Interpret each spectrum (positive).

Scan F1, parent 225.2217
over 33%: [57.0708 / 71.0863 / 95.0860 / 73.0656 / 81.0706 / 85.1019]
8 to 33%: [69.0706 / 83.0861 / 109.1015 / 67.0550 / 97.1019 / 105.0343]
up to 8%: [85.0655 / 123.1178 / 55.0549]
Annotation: The ion is C15H29O+. Class: Fatty Acyls. Estimated probability 1.00. Retention time: 42.3 min.
Annotated peaks: m/z 55.0549 C4H7+ | m/z 57.0708 C4H9+ | m/z 67.0550 C5H7+ | m/z 69.0706 C5H9+ | m/z 71.0863 C5H11+ | m/z 73.0656 C4H9O+ | m/z 81.0706 C6H9+ | m/z 83.0861 C6H11+ | m/z 85.0655 C5H9O+ | m/z 85.1019 C6H13+ | m/z 95.0860 C7H11+ | m/z 97.1019 C7H13+ | m/z 109.1015 C8H13+ | m/z 123.1178 C9H15+

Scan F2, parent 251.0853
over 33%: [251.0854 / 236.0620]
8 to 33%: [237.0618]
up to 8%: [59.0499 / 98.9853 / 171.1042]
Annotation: [M+H]+ of C12H14N2O2S: Dansylamide, CN(C)c1cccc2c(S(N)(=O)=O)cccc12, or an isomer much like it. Class: Naphthalenes. Estimated probability 0.96. Retention time: 42.3 min.
Possible structures for C12H14N2O2S [M+H]+ (probability): Dansylamide, CN(C)c1cccc2c(S(N)(=O)=O)cccc12 47% | not listed 53%
Annotated peaks: m/z 59.0499 C3H7O+ | m/z 236.0620 C11H12N2O2S+• | m/z 251.0854 precursor

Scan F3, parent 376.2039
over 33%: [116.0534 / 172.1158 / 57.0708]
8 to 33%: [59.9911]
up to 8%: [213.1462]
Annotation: No confident match or formula. Retention time: 42.5 min.

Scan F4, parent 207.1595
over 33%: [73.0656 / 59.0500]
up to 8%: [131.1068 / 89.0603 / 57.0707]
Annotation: Ion C10H23O4+, likely [M+H]+ of C10H22O4; structure open. Class: Organooxygen compounds. Estimated probability 0.98. Retention time: 42.6 min.
Possible structures for C10H22O4 [M+H]+ (probability): COCC(C)OCC(C)OCC(C)O 23% | 3-[3-(3-methoxypropoxy)propoxy]propan-1-ol, COCCCOCCCOCCCO 5% | 1-[1-(2-methoxypropoxy)propan-2-yloxy]propan-2-ol, COC(C)COCC(C)OCC(C)O 3% | not listed 69%
Annotated peaks: m/z 59.0500 C3H7O+ | m/z 73.0656 C4H9O+ | m/z 131.1068 C7H15O2+

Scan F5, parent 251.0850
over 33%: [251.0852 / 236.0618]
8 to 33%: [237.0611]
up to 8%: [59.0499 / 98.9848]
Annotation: [M+H]+ of C12H14N2O2S: Dansylamide, CN(C)c1cccc2c(S(N)(=O)=O)cccc12, or an isomer much like it. Estimated probability 0.97. Retention time: 42.9 min.
Possible structures for C12H14N2O2S [M+H]+ (probability): Dansylamide, CN(C)c1cccc2c(S(N)(=O)=O)cccc12 47% | not listed 53%
Annotated peaks: m/z 59.0499 C3H7O+ | m/z 236.0618 C11H12N2O2S+• | m/z 251.0852 precursor

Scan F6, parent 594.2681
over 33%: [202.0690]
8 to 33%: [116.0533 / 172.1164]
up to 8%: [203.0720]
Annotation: Unassigned. Retention time: 42.9 min.

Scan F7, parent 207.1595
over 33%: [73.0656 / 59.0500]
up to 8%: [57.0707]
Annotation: Ion C10H23O4+, likely [M+H]+ of C10H22O4; structure open. Class: Organooxygen compounds. Estimated probability 0.99. Retention time: 43.2 min.
Possible structures for C10H22O4 [M+H]+ (probability): COCC(C)OCC(C)OCC(C)O 26% | 2-[2-(2-methoxypropoxy)propoxy]propan-1-ol, COC(C)COC(C)COC(C)CO 4% | not listed 70%
Annotated peaks: m/z 57.0707 C4H9+ | m/z 59.0500 C3H7O+ | m/z 73.0656 C4H9O+

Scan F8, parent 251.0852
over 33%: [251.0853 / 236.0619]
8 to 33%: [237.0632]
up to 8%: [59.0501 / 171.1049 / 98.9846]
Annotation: [M+H]+ of C12H14N2O2S: Dansylamide, CN(C)c1cccc2c(S(N)(=O)=O)cccc12, or an isomer much like it. Class: Naphthalenes. Estimated probability 0.97. Retention time: 43.4 min.
Possible structures for C12H14N2O2S [M+H]+ (probability): Dansylamide, CN(C)c1cccc2c(S(N)(=O)=O)cccc12 48% | not listed 52%
Annotated peaks: m/z 59.0501 C3H7O+ | m/z 236.0619 C11H12N2O2S+• | m/z 251.0853 precursor

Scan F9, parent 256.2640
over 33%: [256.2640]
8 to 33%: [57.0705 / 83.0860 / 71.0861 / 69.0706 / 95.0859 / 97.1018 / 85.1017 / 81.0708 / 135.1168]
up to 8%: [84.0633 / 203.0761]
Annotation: The ion is C16H34NO+. Estimated probability 0.99. Retention time: 43.5 min.
Annotated peaks: m/z 57.0705 C4H9+ | m/z 69.0706 C5H9+ | m/z 71.0861 C5H11+ | m/z 81.0708 C6H9+ | m/z 83.0860 C6H11+ | m/z 85.1017 C6H13+ | m/z 95.0859 C7H11+ | m/z 97.1018 C7H13+ | m/z 135.1168 C10H15+ | m/z 256.2640 precursor

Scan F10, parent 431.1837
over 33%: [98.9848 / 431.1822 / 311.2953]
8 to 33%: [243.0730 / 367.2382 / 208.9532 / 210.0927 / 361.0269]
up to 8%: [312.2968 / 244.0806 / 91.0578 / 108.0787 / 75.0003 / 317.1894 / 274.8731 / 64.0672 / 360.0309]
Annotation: Not annotated. Retention time: 43.5 min.

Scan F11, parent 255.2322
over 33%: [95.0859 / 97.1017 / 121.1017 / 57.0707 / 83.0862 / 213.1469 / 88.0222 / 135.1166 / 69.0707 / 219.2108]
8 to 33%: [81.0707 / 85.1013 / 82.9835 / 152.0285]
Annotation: The ion is C16H31O2+. Estimated probability 1.00. Retention time: 43.6 min.
Annotated peaks: m/z 57.0707 C4H9+ | m/z 69.0707 C5H9+ | m/z 81.0707 C6H9+ | m/z 83.0862 C6H11+ | m/z 85.1013 C6H13+ | m/z 95.0859 C7H11+ | m/z 97.1017 C7H13+ | m/z 121.1017 C9H13+ | m/z 135.1166 C10H15+

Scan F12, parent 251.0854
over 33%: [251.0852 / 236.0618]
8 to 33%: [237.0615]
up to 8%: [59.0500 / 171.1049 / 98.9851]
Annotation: [M+H]+ of C12H14N2O2S: Dansylamide, CN(C)c1cccc2c(S(N)(=O)=O)cccc12, or an isomer much like it. Class: Naphthalenes. Estimated probability 0.97. Retention time: 43.9 min.
Possible structures for C12H14N2O2S [M+H]+ (probability): Dansylamide, CN(C)c1cccc2c(S(N)(=O)=O)cccc12 48% | not listed 52%
Annotated peaks: m/z 59.0500 C3H7O+ | m/z 236.0618 C11H12N2O2S+• | m/z 251.0852 precursor

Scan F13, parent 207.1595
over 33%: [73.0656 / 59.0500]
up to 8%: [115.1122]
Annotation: Ion C10H23O4+, likely [M+H]+ of C10H22O4; structure open. Class: Organooxygen compounds. Estimated probability 0.97. Retention time: 44.3 min.
Possible structures for C10H22O4 [M+H]+ (probability): COCC(C)OCC(C)OCC(C)O 23% | 3-[3-(3-methoxypropoxy)propoxy]propan-1-ol, COCCCOCCCOCCCO 5% | 1-[1-(2-methoxypropoxy)propan-2-yloxy]propan-2-ol, COC(C)COCC(C)OCC(C)O 3% | not listed 69%
Annotated peaks: m/z 59.0500 C3H7O+ | m/z 73.0656 C4H9O+

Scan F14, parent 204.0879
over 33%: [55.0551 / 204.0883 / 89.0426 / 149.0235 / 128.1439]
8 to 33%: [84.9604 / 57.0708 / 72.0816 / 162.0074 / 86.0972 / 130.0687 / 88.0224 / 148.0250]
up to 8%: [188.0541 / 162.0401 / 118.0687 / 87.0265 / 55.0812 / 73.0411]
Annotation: The ion is C9H18NS2+. Estimated probability 0.94. Retention time: 44.4 min.
Annotated peaks: m/z 55.0551 C4H7+ | m/z 57.0708 C4H9+ | m/z 72.0816 C4H10N+ | m/z 86.0972 C5H12N+ | m/z 87.0265 C4H7S+ | m/z 88.0224 C3H6NS+ | m/z 89.0426 C4H9S+ | m/z 118.0687 C5H12NS+ | m/z 128.1439 C8H18N+ | m/z 130.0687 C6H12NS+ | m/z 148.0250 C5H10NS2+ | m/z 204.0883 precursor

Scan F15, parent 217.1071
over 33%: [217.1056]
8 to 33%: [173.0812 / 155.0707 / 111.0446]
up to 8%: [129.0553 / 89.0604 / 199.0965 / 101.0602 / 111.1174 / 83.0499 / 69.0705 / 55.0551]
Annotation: Unassigned. Retention time: 44.5 min.

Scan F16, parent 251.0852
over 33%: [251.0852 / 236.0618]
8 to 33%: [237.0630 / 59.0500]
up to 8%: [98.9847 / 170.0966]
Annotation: [M+H]+ of C12H14N2O2S: Dansylamide, CN(C)c1cccc2c(S(N)(=O)=O)cccc12, or an isomer much like it. Class: Naphthalenes. Estimated probability 0.97. Retention time: 44.5 min.
Possible structures for C12H14N2O2S [M+H]+ (probability): Dansylamide, CN(C)c1cccc2c(S(N)(=O)=O)cccc12 48% | not listed 52%
Annotated peaks: m/z 59.0500 C3H7O+ | m/z 236.0618 C11H12N2O2S+• | m/z 251.0852 precursor

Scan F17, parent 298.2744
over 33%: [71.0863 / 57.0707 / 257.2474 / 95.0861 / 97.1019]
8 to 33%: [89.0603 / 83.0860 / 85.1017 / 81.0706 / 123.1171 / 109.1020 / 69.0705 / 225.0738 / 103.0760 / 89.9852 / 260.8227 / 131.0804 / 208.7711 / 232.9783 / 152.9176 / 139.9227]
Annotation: The ion is C18H36NO2+. Estimated probability 1.00. Retention time: 44.6 min.
Annotated peaks: m/z 57.0707 C4H9+ | m/z 69.0705 C5H9+ | m/z 71.0863 C5H11+ | m/z 81.0706 C6H9+ | m/z 83.0860 C6H11+ | m/z 85.1017 C6H13+ | m/z 95.0861 C7H11+ | m/z 97.1019 C7H13+ | m/z 103.0760 C5H11O2+ | m/z 109.1020 C8H13+ | m/z 123.1171 C9H15+

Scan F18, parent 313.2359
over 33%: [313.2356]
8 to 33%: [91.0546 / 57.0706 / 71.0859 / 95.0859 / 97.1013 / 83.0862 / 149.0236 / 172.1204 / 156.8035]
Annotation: The ion is C18H33O4+. Estimated probability 0.99. Retention time: 44.9 min.
Annotated peaks: m/z 57.0706 C4H9+ | m/z 71.0859 C5H11+ | m/z 83.0862 C6H11+ | m/z 91.0546 C7H7+ | m/z 95.0859 C7H11+ | m/z 97.1013 C7H13+ | m/z 313.2356 precursor

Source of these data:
Source given for the study: environmental samples
Run details: method: amino acid targeted analysis; material: fracking fluid
Data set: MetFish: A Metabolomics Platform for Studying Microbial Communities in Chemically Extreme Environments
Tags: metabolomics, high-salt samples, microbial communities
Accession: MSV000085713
